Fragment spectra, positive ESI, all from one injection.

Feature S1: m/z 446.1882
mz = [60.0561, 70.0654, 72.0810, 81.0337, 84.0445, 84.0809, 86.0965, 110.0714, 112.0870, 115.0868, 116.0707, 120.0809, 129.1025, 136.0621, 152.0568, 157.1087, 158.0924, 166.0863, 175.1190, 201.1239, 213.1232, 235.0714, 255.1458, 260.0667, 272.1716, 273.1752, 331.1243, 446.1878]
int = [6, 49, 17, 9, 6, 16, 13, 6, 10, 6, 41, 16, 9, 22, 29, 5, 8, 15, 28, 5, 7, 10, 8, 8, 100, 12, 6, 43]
ion = ["", "C4H8N+", "C4H10N+", "C5H5O+", "C4H6NO+", "C5H10N+", "C5H12N+", "C5H8N3+", "C5H10N3+", "C5H11N2O+", "C5H10NO2+", "C8H10N+", "C6H13N2O+", "C5H6N5+", "C5H6N5O+", "C6H13N4O+", "C6H12N3O2+", "C9H12NO2+", "C6H15N4O2+", "C9H17N2O3+", "C10H17N2O3+", "C11H11N2O4+", "C11H19N4O3+", "", "C11H22N5O3+", "", "C12H19N4O7+", "precursor"]
-> C17H28N5O9+; most likely C17H27N5O9 as [M+H]+. No structure assigned. Likely class: Carboxylic acids and derivatives. (p = 0.90). RT = 0.5 min

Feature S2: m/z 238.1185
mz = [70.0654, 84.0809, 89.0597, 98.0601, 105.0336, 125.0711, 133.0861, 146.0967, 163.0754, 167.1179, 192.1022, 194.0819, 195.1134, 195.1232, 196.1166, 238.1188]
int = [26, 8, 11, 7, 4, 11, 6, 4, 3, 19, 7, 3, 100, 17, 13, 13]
ion = ["C4H8N+", "C5H10N+", "", "C5H8NO+", "", "C6H9N2O+", "", "", "", "C9H15N2O+", "", "", "C10H15N2O2+", "", "", "precursor"]
-> The ion is C11H16N3O3+. (p = 0.91). RT = 0.5 min

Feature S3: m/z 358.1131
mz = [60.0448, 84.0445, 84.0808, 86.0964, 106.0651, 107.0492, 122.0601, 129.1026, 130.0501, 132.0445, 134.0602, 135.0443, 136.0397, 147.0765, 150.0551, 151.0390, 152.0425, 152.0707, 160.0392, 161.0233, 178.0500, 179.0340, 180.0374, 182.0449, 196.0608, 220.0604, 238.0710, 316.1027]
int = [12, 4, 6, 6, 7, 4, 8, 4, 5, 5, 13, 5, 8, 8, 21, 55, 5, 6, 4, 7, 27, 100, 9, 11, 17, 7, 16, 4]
ion = ["C2H6NO+", "C4H6NO+", "C5H10N+", "C5H12N+", "C7H8N+", "C7H7O+", "C7H8NO+", "", "C5H8NO3+", "C8H6NO+", "C8H8NO+", "C8H7O2+", "C7H6NO2+", "", "C8H8NO2+", "C8H7O3+", "", "C8H10NO2+", "C9H6NO2+", "C9H5O3+", "C9H8NO3+", "C9H7O4+", "", "C8H8NO4+", "C9H10NO4+", "C11H10NO4+", "C11H12NO5+", "C13H18NO8+"]
-> The ion is C15H20NO9+. Likely class: Carboxylic acids and derivatives. (p = 1.00). RT = 0.6 min

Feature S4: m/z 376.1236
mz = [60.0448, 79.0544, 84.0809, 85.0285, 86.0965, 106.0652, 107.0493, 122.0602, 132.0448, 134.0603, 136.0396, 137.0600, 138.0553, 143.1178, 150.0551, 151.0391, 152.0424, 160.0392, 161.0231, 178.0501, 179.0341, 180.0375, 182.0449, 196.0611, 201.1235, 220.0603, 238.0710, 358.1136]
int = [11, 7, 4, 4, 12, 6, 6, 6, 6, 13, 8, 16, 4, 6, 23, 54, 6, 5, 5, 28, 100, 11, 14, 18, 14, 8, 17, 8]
ion = ["C2H6NO+", "C6H7+", "C5H10N+", "C4H5O2+", "C5H12N+", "C7H8N+", "C7H7O+", "C7H8NO+", "C8H6NO+", "C8H8NO+", "C7H6NO2+", "C8H9O2+", "C7H8NO2+", "", "C8H8NO2+", "C8H7O3+", "", "C9H6NO2+", "C9H5O3+", "C9H8NO3+", "C9H7O4+", "", "C8H8NO4+", "C9H10NO4+", "", "", "C11H12NO5+", "C15H20NO9+"]
-> C15H22NO10+; most likely C15H21NO10 as [M+H]+. No structure assigned. (p = 0.96). RT = 0.6 min

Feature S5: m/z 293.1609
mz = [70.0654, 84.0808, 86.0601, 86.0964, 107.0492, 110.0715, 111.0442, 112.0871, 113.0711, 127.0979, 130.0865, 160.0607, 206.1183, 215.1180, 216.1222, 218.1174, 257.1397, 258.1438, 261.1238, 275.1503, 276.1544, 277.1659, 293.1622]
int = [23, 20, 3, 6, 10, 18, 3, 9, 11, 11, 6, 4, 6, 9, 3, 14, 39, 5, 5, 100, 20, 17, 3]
ion = ["C4H8N+", "C5H10N+", "", "C5H12N+", "C7H7O+", "C5H8N3+", "", "C5H10N3+", "C5H9N2O+", "C5H11N4+", "C6H12NO2+", "", "C12H16NO2+", "C13H15N2O+", "", "C13H16NO2+", "C14H17N4O+", "", "", "C14H19N4O2+", "", "", "precursor"]
-> Level 4: C14H20N4O3 | [M+H]+. RT = 0.7 min

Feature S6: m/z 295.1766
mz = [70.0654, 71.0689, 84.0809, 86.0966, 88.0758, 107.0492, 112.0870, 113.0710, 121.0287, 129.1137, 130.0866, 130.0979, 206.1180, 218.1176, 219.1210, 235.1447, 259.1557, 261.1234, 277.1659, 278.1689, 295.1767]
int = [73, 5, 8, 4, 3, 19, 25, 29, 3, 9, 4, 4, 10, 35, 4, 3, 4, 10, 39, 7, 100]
ion = ["C4H8N+", "", "C5H10N+", "C5H12N+", "C4H10NO+", "C7H7O+", "C5H10N3+", "C5H9N2O+", "", "C5H13N4+", "C6H12NO2+", "C5H12N3O+", "C12H16NO2+", "C13H16NO2+", "", "", "C14H19N4O+", "", "C14H21N4O2+", "", "precursor"]
-> C14H23N4O3+ fits the precursor and fragments; [M+H]+ of C14H22N4O3. Structure not assigned. RT = 0.8 min

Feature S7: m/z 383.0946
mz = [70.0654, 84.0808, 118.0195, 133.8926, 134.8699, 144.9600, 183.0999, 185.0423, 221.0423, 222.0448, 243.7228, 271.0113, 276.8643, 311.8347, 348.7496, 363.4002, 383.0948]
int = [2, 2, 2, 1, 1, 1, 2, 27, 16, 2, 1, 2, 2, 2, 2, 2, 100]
ion = ["", "", "", "", "", "", "C8H16NaO3+", "C6H10NaO5+", "C9H10NaO5+", "", "", "", "", "", "", "", "precursor"]
-> C15H20NaO10+; most likely C15H20O10 as [M+Na]+. No structure assigned. (p = 0.92). RT = 0.9 min

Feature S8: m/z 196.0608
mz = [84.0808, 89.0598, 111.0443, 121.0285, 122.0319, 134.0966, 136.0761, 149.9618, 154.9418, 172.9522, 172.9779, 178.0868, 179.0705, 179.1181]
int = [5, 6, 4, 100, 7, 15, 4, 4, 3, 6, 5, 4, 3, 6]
ion = ["", "", "", "C7H5O2+", "", "", "", "", "", "", "", "", "", ""]
-> The ion is C9H10NO4+. Likely class: Carboxylic acids and derivatives. (p = 1.00). RT = 1.0 min

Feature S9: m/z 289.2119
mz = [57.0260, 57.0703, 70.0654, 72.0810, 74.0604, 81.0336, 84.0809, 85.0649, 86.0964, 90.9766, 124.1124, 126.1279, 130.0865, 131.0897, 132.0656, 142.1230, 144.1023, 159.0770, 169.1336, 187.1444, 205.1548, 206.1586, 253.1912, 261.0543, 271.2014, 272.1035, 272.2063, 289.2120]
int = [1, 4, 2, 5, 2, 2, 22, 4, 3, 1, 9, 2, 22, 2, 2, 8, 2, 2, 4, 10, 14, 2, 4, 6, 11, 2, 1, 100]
ion = ["", "C4H9+", "C4H8N+", "C4H10N+", "C3H8NO+", "C5H5O+", "C5H10N+", "C5H9O+", "C5H12N+", "", "C8H14N+", "C8H16N+", "C6H12NO2+", "", "C5H10NO3+", "C8H16NO+", "C7H14NO2+", "C6H11N2O3+", "C9H17N2O+", "C9H19N2O2+", "C9H21N2O3+", "", "C14H25N2O2+", "", "C14H27N2O3+", "", "", "precursor"]
-> C14H29N2O4+; most likely C14H28N2O4 as [M+H]+. No structure assigned. (p = 0.94). RT = 1.1 min

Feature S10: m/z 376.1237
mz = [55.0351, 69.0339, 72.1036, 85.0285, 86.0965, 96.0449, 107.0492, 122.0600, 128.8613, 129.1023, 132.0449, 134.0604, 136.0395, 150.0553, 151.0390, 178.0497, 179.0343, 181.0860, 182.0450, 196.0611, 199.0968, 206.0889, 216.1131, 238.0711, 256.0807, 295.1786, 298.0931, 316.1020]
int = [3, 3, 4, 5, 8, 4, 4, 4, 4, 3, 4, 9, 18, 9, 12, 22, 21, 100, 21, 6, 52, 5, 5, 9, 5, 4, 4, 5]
ion = ["", "", "", "C4H5O2+", "C5H12N+", "", "", "C7H8NO+", "", "", "", "C8H8NO+", "C7H6NO2+", "C8H8NO2+", "C8H7O3+", "C9H8NO3+", "C9H7O4+", "C10H13O3+", "C8H8NO4+", "C9H10NO4+", "C10H15O4+", "", "", "C11H12NO5+", "", "", "C13H16NO7+", "C13H18NO8+"]
-> The ion is C15H22NO10+. (p = 0.99). RT = 1.5 min

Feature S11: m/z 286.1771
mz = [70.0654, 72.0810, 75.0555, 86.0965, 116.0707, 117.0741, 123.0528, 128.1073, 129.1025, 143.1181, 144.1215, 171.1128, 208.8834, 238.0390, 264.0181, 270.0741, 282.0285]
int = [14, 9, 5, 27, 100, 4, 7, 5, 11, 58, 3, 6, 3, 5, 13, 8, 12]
ion = ["C4H8N+", "C4H10N+", "", "C5H12N+", "C5H10NO2+", "", "", "", "C6H13N2O+", "C7H15N2O+", "", "", "", "", "", "", ""]
-> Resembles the [M+H]+ spectrum of H-Ile-Pro-OH (CCC(C)C(N)C(=O)N1CCCC1C(=O)O, m/z 229.1547); the precursor differs by +C2H3NO. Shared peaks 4, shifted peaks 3. That gives C13H23N3O4 ([M+H]+). The link is tentative. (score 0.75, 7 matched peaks). RT = 2.0 min

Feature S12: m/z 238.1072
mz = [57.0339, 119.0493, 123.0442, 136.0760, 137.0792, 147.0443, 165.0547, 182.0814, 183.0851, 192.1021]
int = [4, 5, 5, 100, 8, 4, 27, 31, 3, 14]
ion = ["C3H5O+", "C8H7O+", "C7H7O2+", "C8H10NO+ tyrosine immonium", "", "C9H7O2+", "C9H9O3+", "C9H12NO3+", "", "C11H14NO2+"]
-> C12H15NO4, [M+H]+, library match (level 2). SMILES N(C(=O)CC)C(Cc1ccc(O)cc1)C(=O)O. RT = 2.1 min

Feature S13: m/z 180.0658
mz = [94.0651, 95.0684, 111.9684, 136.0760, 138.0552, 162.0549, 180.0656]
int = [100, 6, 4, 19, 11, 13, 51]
ion = ["C6H8N+", "", "", "C8H10NO+", "C7H8NO2+", "C9H8NO2+", "precursor"]
-> [M+H]+, C9H9NO3, c1(NC(C)=O)ccc(C(=O)O)cc1, 4-Acetamidobenzoic acid [level 2]. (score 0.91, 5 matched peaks). RT = 2.2 min

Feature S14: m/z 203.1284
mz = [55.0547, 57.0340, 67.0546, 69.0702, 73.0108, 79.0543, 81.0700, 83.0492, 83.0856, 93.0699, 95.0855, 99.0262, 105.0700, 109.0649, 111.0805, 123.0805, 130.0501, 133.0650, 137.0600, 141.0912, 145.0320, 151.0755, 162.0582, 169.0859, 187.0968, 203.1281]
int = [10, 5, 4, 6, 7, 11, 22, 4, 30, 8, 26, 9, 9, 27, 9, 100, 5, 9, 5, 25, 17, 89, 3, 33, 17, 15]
ion = ["C4H7+", "C3H5O+", "", "C5H9+", "", "C6H7+", "C6H9+", "C5H7O+", "C6H11+", "C7H9+", "C7H11+", "", "C8H9+", "C7H9O+", "C7H11O+", "C8H11O+", "", "C9H9O+", "C8H9O2+", "C8H13O2+", "", "C9H11O2+", "", "C9H13O3+", "C9H15O4+", "precursor"]
-> The ion is C10H19O4+. (p = 0.98). RT = 2.2 min

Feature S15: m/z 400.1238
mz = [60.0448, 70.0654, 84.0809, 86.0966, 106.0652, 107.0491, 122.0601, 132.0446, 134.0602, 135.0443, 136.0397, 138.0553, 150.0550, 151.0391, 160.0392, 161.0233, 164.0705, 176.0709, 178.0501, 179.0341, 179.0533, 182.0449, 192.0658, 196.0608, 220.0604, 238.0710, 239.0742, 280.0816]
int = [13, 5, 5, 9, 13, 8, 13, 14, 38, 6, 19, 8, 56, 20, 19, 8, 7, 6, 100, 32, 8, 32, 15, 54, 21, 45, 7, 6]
ion = ["C2H6NO+", "C4H8N+", "C5H10N+", "C5H12N+", "C7H8N+", "C7H7O+", "C7H8NO+", "C8H6NO+", "C8H8NO+", "C8H7O2+", "C7H6NO2+", "C7H8NO2+", "C8H8NO2+", "C8H7O3+", "C9H6NO2+", "C9H5O3+", "C9H10NO2+", "C10H10NO2+", "C9H8NO3+", "C9H7O4+", "", "C8H8NO4+", "C10H10NO3+", "C9H10NO4+", "C11H10NO4+", "C11H12NO5+", "", "C13H14NO6+"]
-> The ion is C17H22NO10+. (p = 1.00). RT = 2.3 min

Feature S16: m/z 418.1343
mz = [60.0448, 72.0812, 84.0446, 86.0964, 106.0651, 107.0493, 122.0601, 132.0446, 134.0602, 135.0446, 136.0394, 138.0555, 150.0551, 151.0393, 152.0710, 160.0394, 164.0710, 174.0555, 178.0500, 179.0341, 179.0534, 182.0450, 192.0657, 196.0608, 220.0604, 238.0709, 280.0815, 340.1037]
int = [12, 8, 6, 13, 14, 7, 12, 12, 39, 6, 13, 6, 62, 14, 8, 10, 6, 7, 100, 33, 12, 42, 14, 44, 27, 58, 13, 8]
ion = ["C2H6NO+", "C4H10N+", "C4H6NO+", "C5H12N+", "C7H8N+", "C7H7O+", "C7H8NO+", "C8H6NO+", "C8H8NO+", "C8H7O2+", "C7H6NO2+", "C7H8NO2+", "C8H8NO2+", "C8H7O3+", "C8H10NO2+", "C9H6NO2+", "C9H10NO2+", "C10H8NO2+", "C9H8NO3+", "C9H7O4+", "", "C8H8NO4+", "C10H10NO3+", "C9H10NO4+", "C11H10NO4+", "C11H12NO5+", "C13H14NO6+", "C15H18NO8+"]
-> The ion is C17H24NO11+. (p = 1.00). RT = 2.3 min

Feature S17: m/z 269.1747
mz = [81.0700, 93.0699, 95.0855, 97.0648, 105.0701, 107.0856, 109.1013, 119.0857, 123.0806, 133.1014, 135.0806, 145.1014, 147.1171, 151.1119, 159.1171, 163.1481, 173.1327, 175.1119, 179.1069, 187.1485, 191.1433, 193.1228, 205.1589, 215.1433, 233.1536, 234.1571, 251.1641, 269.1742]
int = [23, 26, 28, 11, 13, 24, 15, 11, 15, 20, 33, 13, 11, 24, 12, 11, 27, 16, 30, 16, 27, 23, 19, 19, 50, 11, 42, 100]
ion = ["C6H9+", "C7H9+", "C7H11+", "C6H9O+", "C8H9+", "C8H11+", "C8H13+", "C9H11+", "C8H11O+", "C10H13+", "C9H11O+", "C11H13+", "C11H15+", "", "C12H15+", "C12H19+", "C13H17+", "C12H15O+", "", "C14H19+", "C13H19O+", "", "C14H21O+", "C15H19O+", "C15H21O2+", "", "C15H23O3+", "precursor"]
-> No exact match. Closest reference: Verrucarol, CC1=CC2OC3CC(O)C(C)(C2(CO)CC1)C31CO1 ([M+H]+ 267.1591), shifted by +2.0157 (+H2). (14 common, 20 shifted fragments) Likely C15H24O4, observed as [M+H]+. The link is tentative. RT = 2.4 min

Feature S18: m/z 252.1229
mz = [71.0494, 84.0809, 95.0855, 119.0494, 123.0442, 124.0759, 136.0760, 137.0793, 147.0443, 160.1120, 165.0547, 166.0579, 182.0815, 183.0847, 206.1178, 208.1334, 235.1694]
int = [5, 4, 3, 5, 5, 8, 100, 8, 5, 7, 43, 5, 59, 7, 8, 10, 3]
ion = ["C4H7O+", "", "", "C8H7O+", "C7H7O2+", "", "C8H10NO+ tyrosine immonium", "", "C9H7O2+", "", "C9H9O3+", "", "C9H12NO3+", "", "C12H16NO2+", "", ""]
-> C13H17NO4, seen as [M+H]+. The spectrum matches Tyr-C4:0, CCCC(=O)NC(Cc1ccc(O)cc1)C(=O)O (MSI level 2). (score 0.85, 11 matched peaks). RT = 2.6 min

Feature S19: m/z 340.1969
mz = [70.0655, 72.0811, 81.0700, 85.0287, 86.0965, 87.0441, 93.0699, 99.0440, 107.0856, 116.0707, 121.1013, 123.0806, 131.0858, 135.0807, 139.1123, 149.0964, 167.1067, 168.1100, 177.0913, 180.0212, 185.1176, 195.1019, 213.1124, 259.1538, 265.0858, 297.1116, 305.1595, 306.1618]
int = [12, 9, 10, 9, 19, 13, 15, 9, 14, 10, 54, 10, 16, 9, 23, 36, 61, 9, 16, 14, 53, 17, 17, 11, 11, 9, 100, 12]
ion = ["", "", "C6H9+", "C4H5O2+", "", "C4H7O2+", "C7H9+", "C5H7O2+", "C8H11+", "", "C9H13+", "C8H11O+", "C10H11+", "C9H11O+", "C9H15O+", "C10H13O+", "C10H15O2+", "", "C11H13O2+", "", "C10H17O3+", "C11H15O3+", "C11H17O4+", "C13H23O5+", "", "", "C14H25O7+", ""]
-> C14H30NO8+; most likely C14H26O8 as [M+NH4]+. No structure assigned. (p = 0.96). RT = 2.6 min

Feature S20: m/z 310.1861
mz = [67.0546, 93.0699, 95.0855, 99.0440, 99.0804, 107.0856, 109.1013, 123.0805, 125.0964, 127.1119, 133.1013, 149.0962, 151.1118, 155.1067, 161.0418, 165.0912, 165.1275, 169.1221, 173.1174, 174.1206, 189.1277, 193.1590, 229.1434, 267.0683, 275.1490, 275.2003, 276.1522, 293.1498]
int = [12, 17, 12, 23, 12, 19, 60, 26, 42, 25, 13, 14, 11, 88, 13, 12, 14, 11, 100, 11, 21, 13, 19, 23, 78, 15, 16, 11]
ion = ["C5H7+", "C7H9+", "C7H11+", "C5H7O2+", "C6H11O+", "C8H11+", "C8H13+", "C8H11O+", "C8H13O+", "C8H15O+", "C10H13+", "C10H13O+", "C10H15O+", "C9H15O2+", "", "C10H13O2+", "C11H17O+", "C10H17O2+", "C9H17O3+", "", "", "", "C12H21O4+", "", "C13H23O6+", "", "", ""]
-> C13H28NO7+; most likely C13H24O7 as [M+NH4]+. No structure assigned. (p = 0.96). RT = 2.8 min

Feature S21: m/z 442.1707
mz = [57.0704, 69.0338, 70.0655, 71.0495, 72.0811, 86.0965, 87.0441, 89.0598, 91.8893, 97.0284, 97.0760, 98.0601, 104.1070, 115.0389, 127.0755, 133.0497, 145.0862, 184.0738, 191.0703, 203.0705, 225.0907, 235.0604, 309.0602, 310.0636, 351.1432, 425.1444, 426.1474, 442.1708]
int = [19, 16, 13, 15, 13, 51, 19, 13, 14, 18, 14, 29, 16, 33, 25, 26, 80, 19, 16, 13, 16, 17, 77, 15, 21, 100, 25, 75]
ion = ["C4H9+", "C4H5O+", "", "C4H7O+", "", "", "C4H7O2+", "C4H9O2+", "", "C5H5O2+", "", "", "", "C5H7O3+", "C7H11O2+", "C5H9O4+", "C7H13O3+", "C9H12O4+•", "C11H11O3+", "C12H11O3+", "C15H13O2+", "C12H11O5+", "C14H13O8+", "", "C18H23O7+", "C20H25O10+", "", "precursor"]
-> Tentative composition C20H28NO10+. (p = 0.57). RT = 2.8 min

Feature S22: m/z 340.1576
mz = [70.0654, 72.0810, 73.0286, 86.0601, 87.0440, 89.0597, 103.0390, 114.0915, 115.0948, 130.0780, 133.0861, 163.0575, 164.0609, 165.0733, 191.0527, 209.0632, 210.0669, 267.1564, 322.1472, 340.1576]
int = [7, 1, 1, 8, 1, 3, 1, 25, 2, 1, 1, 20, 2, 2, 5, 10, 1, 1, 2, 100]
ion = ["C4H8N+", "C4H10N+", "", "C4H8NO+", "", "", "C4H7O3+", "C6H12NO+", "", "", "", "C10H11S+", "", "C10H13S+", "C11H11OS+", "C11H13O2S+", "", "", "C17H24NO3S+", "precursor"]
-> C17H26NO4S+; most likely C17H25NO4S as [M+H]+. No structure assigned. (p = 0.74). RT = 2.9 min
